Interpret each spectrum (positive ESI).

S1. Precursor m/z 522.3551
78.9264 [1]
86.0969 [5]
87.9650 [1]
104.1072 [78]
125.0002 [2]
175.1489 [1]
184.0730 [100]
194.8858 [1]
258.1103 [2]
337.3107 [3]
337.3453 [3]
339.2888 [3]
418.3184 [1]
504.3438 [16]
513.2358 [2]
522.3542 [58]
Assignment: lysophosphatidylcholine; LPC 18:1; C26H52NO7P; [M+H]+. The chain is known only by its carbons and double bonds. tR 7.4 min.
Annotated peaks: 522.3542 precursor; 504.3438 C26H51NO6P+ (H2O lost); 184.0730 C5H15NO4P+; 104.1072 C5H14NO+; 86.0969 C5H12N+

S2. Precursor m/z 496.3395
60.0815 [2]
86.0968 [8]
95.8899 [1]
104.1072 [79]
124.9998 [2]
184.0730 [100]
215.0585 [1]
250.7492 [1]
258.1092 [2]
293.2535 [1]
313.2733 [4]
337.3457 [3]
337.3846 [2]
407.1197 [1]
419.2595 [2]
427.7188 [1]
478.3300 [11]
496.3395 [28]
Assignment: Lipid: LPC 16:0 (C24H50NO7P, [M+H]+). tR 6.9 min.
Annotated peaks: 496.3395 precursor; 478.3300 C24H49NO6P+ (H2O lost); 184.0730 C5H15NO4P+; 104.1072 C5H14NO+; 86.0968 C5H12N+

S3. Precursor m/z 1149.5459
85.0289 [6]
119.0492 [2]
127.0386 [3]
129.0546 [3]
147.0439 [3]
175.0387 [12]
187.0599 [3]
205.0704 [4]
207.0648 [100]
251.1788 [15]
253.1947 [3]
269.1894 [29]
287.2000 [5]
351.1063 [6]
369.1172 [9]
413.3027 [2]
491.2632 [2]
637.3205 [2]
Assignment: No annotation. tR 5.4 min.

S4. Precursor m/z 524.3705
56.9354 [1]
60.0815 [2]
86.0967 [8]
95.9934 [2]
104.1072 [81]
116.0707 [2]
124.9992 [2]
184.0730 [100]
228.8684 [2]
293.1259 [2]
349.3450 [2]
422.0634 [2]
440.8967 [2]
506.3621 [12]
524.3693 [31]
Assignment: [M+H]+ of LPC 18:0, C26H54NO7P (rule-based lipid annotation). The spectrum gives chain length, not branching or attachment site. tR 7.4 min.
Annotated peaks: 524.3693 precursor; 506.3621 C26H53NO6P+ (H2O lost); 184.0730 C5H15NO4P+; 104.1072 C5H14NO+; 86.0967 C5H12N+

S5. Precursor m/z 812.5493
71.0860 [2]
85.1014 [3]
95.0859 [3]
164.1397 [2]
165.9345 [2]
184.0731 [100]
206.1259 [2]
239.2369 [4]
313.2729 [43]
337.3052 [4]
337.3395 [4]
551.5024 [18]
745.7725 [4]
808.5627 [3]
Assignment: No annotation. tR 7.3 min.

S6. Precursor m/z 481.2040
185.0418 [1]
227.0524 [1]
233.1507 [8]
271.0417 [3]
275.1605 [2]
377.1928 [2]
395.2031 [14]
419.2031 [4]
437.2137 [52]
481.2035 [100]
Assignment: Likely formula C22H34O10 ([M+Na]+, ion C22H34NaO10+). Estimated probability 0.97. tR 5.1 min.
Possible structures for C22H34O10 [M+Na]+ (probability): CC1=CC(=O)CC(C)(C)C1CCC(C)OC1OC(COC(=O)CC(=O)O)C(O)C(O)C1O (35%); something else (65%)
Annotated peaks: 481.2035 precursor; 437.2137 C21H34NaO8+ (CO2 lost); 419.2031 C21H32NaO7+ (CH2O3 lost); 395.2031 C19H32NaO7+ (C3H2O3 lost); 271.0417 C9H12NaO8+; 233.1507 C13H22NaO2+

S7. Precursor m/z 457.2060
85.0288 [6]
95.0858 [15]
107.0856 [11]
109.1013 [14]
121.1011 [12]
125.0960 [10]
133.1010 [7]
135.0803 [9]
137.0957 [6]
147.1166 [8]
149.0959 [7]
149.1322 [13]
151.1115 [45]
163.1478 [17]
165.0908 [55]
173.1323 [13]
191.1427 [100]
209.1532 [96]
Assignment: Likely formula C22H32O10 ([M+H]+, ion C22H33O10+). Estimated probability 0.93. tR 5.1 min.
Possible structures for C22H32O10 [M+H]+ (probability): CC1=CC(=O)CC(C)(C)C1C=CC(C)OC1OC(COC(=O)CC(=O)O)C(O)C(O)C1O (in silico) (14%); something else (86%)
Annotated peaks: 209.1532 C13H21O2+; 191.1427 C13H19O+; 173.1323 C13H17+; 165.0908 C10H13O2+; 163.1478 C12H19+; 151.1115 C10H15O+; 149.1322 C11H17+; 149.0959 C10H13O+; 147.1166 C11H15+; 137.0957 C9H13O+; 135.0803 C9H11O+; 133.1010 C10H13+; 125.0960 C8H13O+; 121.1011 C9H13+; 109.1013 C8H13+; 107.0856 C8H11+; 95.0858 C7H11+; 85.0288 C4H5O2+

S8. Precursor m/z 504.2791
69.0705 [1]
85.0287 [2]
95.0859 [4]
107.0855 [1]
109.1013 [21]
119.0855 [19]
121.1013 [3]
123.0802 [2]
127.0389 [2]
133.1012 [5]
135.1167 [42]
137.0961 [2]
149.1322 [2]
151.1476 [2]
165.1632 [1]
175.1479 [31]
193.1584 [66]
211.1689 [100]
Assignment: Likely formula C24H38O10 ([M+NH4]+, ion C24H42NO10+). Likely class: Fatty Acyls. Estimated probability 0.98. tR 5.1 min.
Annotated peaks: 211.1689 C13H23O2+; 193.1584 C13H21O+; 175.1479 C13H19+; 135.1167 C10H15+; 133.1012 C10H13+; 119.0855 C9H11+; 109.1013 C8H13+; 95.0859 C7H11+

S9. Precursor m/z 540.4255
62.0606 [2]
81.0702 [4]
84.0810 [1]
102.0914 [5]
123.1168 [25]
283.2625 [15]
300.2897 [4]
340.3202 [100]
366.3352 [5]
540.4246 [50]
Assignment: Ion formula C31H58NO6+; adduct and structure open. Likely class: Fatty Acyls. Estimated probability 0.99. tR 7.6 min.
Annotated peaks: 540.4246 precursor; 366.3352 C23H44NO2+; 340.3202 C21H42NO2+; 300.2897 C18H38NO2+; 283.2625 C18H35O2+; 123.1168 C9H15+; 102.0914 C5H12NO+

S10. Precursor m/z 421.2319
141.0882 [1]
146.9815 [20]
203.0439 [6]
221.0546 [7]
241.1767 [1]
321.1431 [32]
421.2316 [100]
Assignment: Likely formula C18H39O7P ([M+Na]+, ion C18H39NaO7P+). Likely class: Organic phosphoric acids and derivatives. Estimated probability 1.00. tR 8.2 min.
Possible structures for C18H39O7P [M+Na]+ (probability): Tri(butoxyethyl)phosphate, CCCCOCCOP(=O)(OCCOCCCC)OCCOCCCC (17%); something else (83%)
Annotated peaks: 421.2316 precursor; 321.1431 C12H27NaO6P+; 221.0546 C6H15NaO5P+; 203.0439 C6H13NaO4P+; 146.9815 C2H5NaO4P+

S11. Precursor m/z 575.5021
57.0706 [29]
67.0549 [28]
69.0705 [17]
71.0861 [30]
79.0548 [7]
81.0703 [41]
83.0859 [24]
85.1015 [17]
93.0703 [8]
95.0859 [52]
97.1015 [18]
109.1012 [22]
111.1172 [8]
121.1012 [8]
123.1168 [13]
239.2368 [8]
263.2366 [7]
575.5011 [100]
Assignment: Likely formula C37H68O5 ([M+H-H2O]+, ion C37H67O4+). Likely class: Glycerolipids. Estimated probability 0.94. tR 7.6 min.
Annotated peaks: 575.5011 precursor; 263.2366 C18H31O+; 239.2368 C16H31O+; 123.1168 C9H15+; 121.1012 C9H13+; 111.1172 C8H15+; 109.1012 C8H13+; 97.1015 C7H13+; 95.0859 C7H11+; 93.0703 C7H9+; 85.1015 C6H13+; 83.0859 C6H11+; 81.0703 C6H9+; 79.0548 C6H7+; 71.0861 C5H11+; 69.0705 C5H9+; 67.0549 C5H7+; 57.0706 C4H9+

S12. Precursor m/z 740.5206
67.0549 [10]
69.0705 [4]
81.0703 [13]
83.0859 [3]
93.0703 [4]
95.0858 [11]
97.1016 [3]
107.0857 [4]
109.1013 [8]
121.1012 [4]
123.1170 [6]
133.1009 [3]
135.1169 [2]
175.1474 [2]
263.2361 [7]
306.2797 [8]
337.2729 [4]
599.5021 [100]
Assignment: Fragments are those of a phosphatidylethanolamine. Mass fits PE 36:4, C41H74NO8P, as [M+H]+. Sum composition; the individual chains are not resolved. tR 7.8 min.
Annotated peaks: 599.5021 C39H67O4+; 306.2797 C20H36NO+; 263.2361 C18H31O+; 123.1170 C9H15+; 109.1013 C8H13+; 95.0858 C7H11+; 81.0703 C6H9+; 67.0549 C5H7+

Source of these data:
Source: Ruscus aculeatus
MS platform: Orbitrap Fusion
Study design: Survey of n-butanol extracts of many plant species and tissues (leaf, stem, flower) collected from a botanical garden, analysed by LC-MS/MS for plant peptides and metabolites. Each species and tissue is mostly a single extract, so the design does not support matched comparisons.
Setting: botanical garden, adult live plants
Material: stem
Study: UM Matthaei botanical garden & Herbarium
